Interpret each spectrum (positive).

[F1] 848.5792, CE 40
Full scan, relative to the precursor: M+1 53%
60.082	69	C3H10N+
71.074	34
86.097	277	C5H12N+
98.984	43	H4O4P+
125.000	194	C2H6O4P+
184.073	999	C5H15NO4P+
848.575	55	C48H83NO9P+ (precursor)
-> C48H83NO9P+; most likely C48H82NO9P as [M+H]+. No structure assigned. Likely class: Glycerophospholipids. Retention 4.4 min.

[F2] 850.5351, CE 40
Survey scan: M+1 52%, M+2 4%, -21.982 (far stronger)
60.081	56	C3H10N+
65.040	25
67.055	136	C5H7+
71.074	159
79.055	169	C6H7+
81.070	102	C6H9+
86.097	856	C5H12N+
91.055	172	C7H7+
93.070	135	C7H9+
95.086	80	C7H11+
98.985	50
104.108	32
105.070	64	C8H9+
107.086	57	C8H11+
109.102	21
117.070	52	C9H9+
121.101	32
125.000	254
131.085	41	C10H11+
146.982	394	C2H5NaO4P+
184.073	999
185.077	28
513.236	23
514.461	22
529.625	22
597.034	22
633.405	22
645.489	45
667.469	767
786.956	24
791.457	364
832.571	33
850.532	217	C48H78NNaO8P+ (precursor)
-> Ion formula C48H78NNaO8P+; adduct and structure open. Likely class: Glycerophospholipids. Retention 4.4 min.

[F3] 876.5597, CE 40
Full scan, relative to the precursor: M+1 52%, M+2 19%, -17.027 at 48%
67.055	329	C5H7+
69.070	63	C5H9+
79.055	74	C6H7+
81.071	307	C6H9+
86.097	151	C5H12N+
91.055	86	C7H7+
93.070	81	C7H9+
95.086	175	C7H11+
98.985	65	H4O4P+
107.086	61	C8H11+
109.102	51	C8H13+
119.086	50	C9H11+
184.073	374	C5H15NO4P+
413.085	48	C14H22O12P+
470.895	51
599.503	999	C39H67O4+
728.066	61
-> Precursor ion composition C45H83NO13P+; no structure assigned. Retention 4.5 min.

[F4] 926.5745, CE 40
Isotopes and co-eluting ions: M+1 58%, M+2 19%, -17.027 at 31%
66.038	47
67.055	164	C5H7+
69.071	75	C5H9+
79.055	100	C6H7+
81.071	119	C6H9+
91.055	154	C7H7+
93.070	99	C7H9+
95.086	102	C7H11+
119.086	64	C9H11+
131.077	56
149.134	50	C11H17+
171.856	47
281.987	56
339.288	60	C21H39O3+
339.356	57
352.031	63
451.490	53	C31H63O+
550.246	49	C24H41NO11P+
649.519	999
738.014	54
-> Level 3: PI 40:7 | C49H81O13P | [M+NH4]+. Retention 5.0 min.

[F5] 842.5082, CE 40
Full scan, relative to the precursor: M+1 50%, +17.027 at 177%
71.074	146
86.097	999	C5H12N+
98.984	109
125.000	180
162.955	321	C2H5KO4P+
184.073	923
191.900	75
212.061	90
219.865	82
278.122	74
296.848	77
513.164	103
591.438	98
659.446	134
724.530	93
783.436	664	C43H69KO8P+ (C3H9N lost)
842.507	155	C46H78KNO8P+ (precursor)
-> Lipid PC 38:7 (C46H78NO8P, [M+K]+); chains and positions are not fixed. This ion alone may not settle the call. Retention 5.1 min.

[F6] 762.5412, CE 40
53.040	50	C4H5+
55.055	128	C4H7+
57.071	21
65.039	25
67.055	279	C5H7+
69.071	144	C5H9+
79.055	250	C6H7+
81.070	229	C6H9+
83.086	81	C6H11+
86.097	56	C5H12N+
91.055	290	C7H7+
93.070	195	C7H9+
95.050	23
95.086	159	C7H11+
97.102	39
105.070	116	C8H9+
107.086	80	C8H11+
109.101	46	C8H13+
117.070	112	C9H9+
119.086	68	C9H11+
121.101	90	C9H13+
123.117	23
125.000	47	C2H6O4P+
128.062	22
129.070	46	C10H9+
131.085	86	C10H11+
133.101	22
135.117	54	C10H15+
143.085	27
145.101	38
184.073	202	C5H15NO4P+
237.221	36
311.258	46	C19H35O3+
354.278	32
385.272	21
621.487	999
-> Ion formula C44H77NO7P+; adduct and structure open. This ion alone may not settle the call. Retention 5.4 min.

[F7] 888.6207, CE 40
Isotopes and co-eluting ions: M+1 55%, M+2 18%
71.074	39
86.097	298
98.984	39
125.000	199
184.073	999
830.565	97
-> Unknown. Retention 5.5 min.

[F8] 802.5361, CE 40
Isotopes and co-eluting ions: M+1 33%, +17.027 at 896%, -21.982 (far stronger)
56.050	49	C3H6N+
57.071	76	C4H9+
58.066	103	C3H8N+
60.082	46	C3H10N+
65.962	39
67.055	157	C5H7+
69.070	37
71.074	140
79.055	111	C6H7+
81.070	160	C6H9+
83.049	48	C5H7O+
83.086	44	C6H11+
85.102	41	C6H13+
86.097	769	C5H12N+
91.055	193	C7H7+
93.070	81	C7H9+
95.086	127	C7H11+
98.060	84	C5H8NO+
105.070	107	C8H9+
117.070	62	C9H9+
119.086	56	C9H11+
125.000	237
131.085	43	C10H11+
146.982	362	C2H5NaO4P+
184.073	999
591.686	42
619.469	457
647.502	277
743.465	307	C41H69NaO8P+ (C3H9N lost)
802.532	214	C44H78NNaO8P+ (precursor)
-> Ion formula C44H78NNaO8P+; adduct and structure open. Likely class: Glycerophospholipids. Retention 5.7 min.

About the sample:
Species: Mus musculus
Mass spectrometer: Thermo Q Exactive Plus Orbitrap
Method: positive ion mode, reversed phase C18
Material: heart
Time: 2 weeks post-surgery
Genotype: Fgf21 floxed control (wild type)
Treatment: sham surgery (control)
This injection: surgery: Sham
Project: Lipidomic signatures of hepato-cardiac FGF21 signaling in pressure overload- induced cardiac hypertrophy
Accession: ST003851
